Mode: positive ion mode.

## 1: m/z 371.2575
strong (>30%): 335.2373 [C24H31O+ loss of 2 H2O] 353.2477 [C24H33O2+ loss of H2O] 371.2595 [C24H35O3+ (precursor)]
medium (5-30%): 95.0879 107.0878 119.0879 133.1035 135.1191 145.1034 147.1191 157.1013 [C12H13+] 159.1170 [C12H15+] 171.1169 [C13H15+] 175.1119 [C12H15O+] 177.1276 [C12H17O+] 197.1328 [C15H17+] 211.1483 [C16H19+] 317.2276 [C24H29+ loss of 3 H2O]
Identity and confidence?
Ion formula C24H35O3+; adduct and structure open. Class: Steroids and steroid derivatives. (p = 1.00). RT = 7.3 min

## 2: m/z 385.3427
strong (>30%): 350.3055 [C22H40NO2+ loss of H2O + NH3] 367.3322 [C22H43N2O2+ loss of H2O]
medium (5-30%): 81.0705 [C6H9+] 95.0861 [C7H11+] 339.1707 385.3411 [C22H45N2O3+ (precursor)]
weak (<5%): 109.1016 [C8H13+] 121.1015 [C9H13+] 135.1170 [C10H15+] 188.1437 [C13H18N+] 192.1020
What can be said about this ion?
Likely formula C22H44N2O3 ([M+H]+, ion C22H45N2O3+). (p = 0.95). RT = 7.3 min

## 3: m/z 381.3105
strong (>30%): 363.3008 [C22H39N2O2+ loss of H2O] 381.3121 [C22H41N2O3+ (precursor)]
medium (5-30%): 163.0754 [C10H11O2+] 275.2003 292.2273 [C18H30NO2+ loss of C4H11NO] 346.2741 [C22H36NO2+ loss of H2O + NH3] 363.2184 364.2847 [C22H38NO3+ loss of NH3]
weak (<5%): 81.0705 [C6H9+] 93.0704 [C7H9+] 95.0861 [C7H11+] 109.1016 [C8H13+] 113.0601 [C6H9O2+] 121.1016 [C9H13+] 151.0754 [C9H11O2+] 247.2055 [C17H27O+] 293.2317 319.2245
Annotation?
Ion formula C22H41N2O3+; adduct and structure open. (p = 0.98). RT = 7.3 min

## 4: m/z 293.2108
strong (>30%): 81.0706 [C6H9+] 95.0497 [C6H7O+] 95.0861 [C7H11+] 151.1119 [C10H15O+] 275.2007 [C18H27O2+ loss of H2O] 293.2109 [C18H29O3+ (precursor)]
medium (5-30%): 79.0549 [C6H7+] 93.0704 [C7H9+] 105.0704 [C8H9+] 107.0860 [C8H11+] 109.1016 [C8H13+] 121.1015 [C9H13+] 133.1014 [C10H13+] 145.1012 [C11H13+] 149.0963 [C10H13O+] 163.1118 [C11H15O+] 177.1276 [C12H17O+] 223.1330 [C13H19O3+ loss of C5H10]
Which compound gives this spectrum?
Ion formula C18H29O3+; adduct and structure open. (p = 1.00). RT = 7.3 min

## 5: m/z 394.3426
strong (>30%): 100.0762 [C5H10NO+] 394.3430 [C23H44N3O2+ (precursor)]
medium (5-30%): 278.2480 [C18H32NO+] 377.3167 [C23H41N2O2+ loss of NH3]
What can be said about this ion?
Likely formula C23H43N3O2 ([M+H]+, ion C23H44N3O2+). (p = 0.96). RT = 7.3 min.
Structure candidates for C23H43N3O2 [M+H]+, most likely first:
- CCCCCC=CCC=CCCCC(=O)NCCCCNCCCNC(C)=O (in silico): 0.15
- none of these: 0.85

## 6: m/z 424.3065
strong (>30%): 353.2476 [C24H33O2+ loss of H9NO3] 371.2582 [C24H35O3+ loss of 2 H2O + NH3]
medium (5-30%): 335.2369 [C24H31O+ loss of H11NO4] 389.2686 [C24H37O4+ loss of H2O + NH3] 424.3089 [C24H42NO5+ (precursor)]
Identity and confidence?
Ion formula C24H42NO5+; adduct and structure open. Class: Steroids and steroid derivatives. (p = 1.00). RT = 7.3 min

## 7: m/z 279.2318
strong (>30%): 81.0706 [C6H9+] 95.0861 [C7H11+] 109.1017 [C8H13+]
medium (5-30%): 79.0549 [C6H7+] 83.0862 [C6H11+] 93.0705 [C7H9+] 107.0861 [C8H11+] 121.1015 [C9H13+] 123.1172 [C9H15+] 131.0857 [C10H11+] 133.1014 [C10H13+] 135.1170 [C10H15+] 137.1327 [C10H17+] 147.1170 [C11H15+] 159.1170 161.1327 [C12H17+] 173.1327 261.2214 [C18H29O+ loss of H2O]
Best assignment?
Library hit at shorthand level: FA 18:3 | C18H30O2 | [M+H]+. Compound class: fatty acid. RT = 7.3 min

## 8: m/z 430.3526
strong (>30%): 130.1229 [C7H16NO+] 230.2117 [C13H28NO2+] 430.3524 [C24H48NO5+ (precursor)]
medium (5-30%): 173.1176 [C9H17O3+] 316.2485 [C17H34NO4+] 331.1908 389.2690 412.3429 [C24H46NO4+ loss of H2O]
weak (<5%): 187.1330 [C10H19O3+]
Identity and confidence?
Level 4: C24H47NO5 | [M+H]+. RT = 7.3 min

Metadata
Source: Mus musculus
Acquired on: Q Exactive
Preparation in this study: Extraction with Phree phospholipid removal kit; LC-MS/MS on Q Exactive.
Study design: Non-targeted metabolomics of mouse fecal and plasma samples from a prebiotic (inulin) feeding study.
Material: feces
Extract: Phree phospholipid removal kit
Treatment: inulin prebiotic
Title: Plasma and Fecal Samples
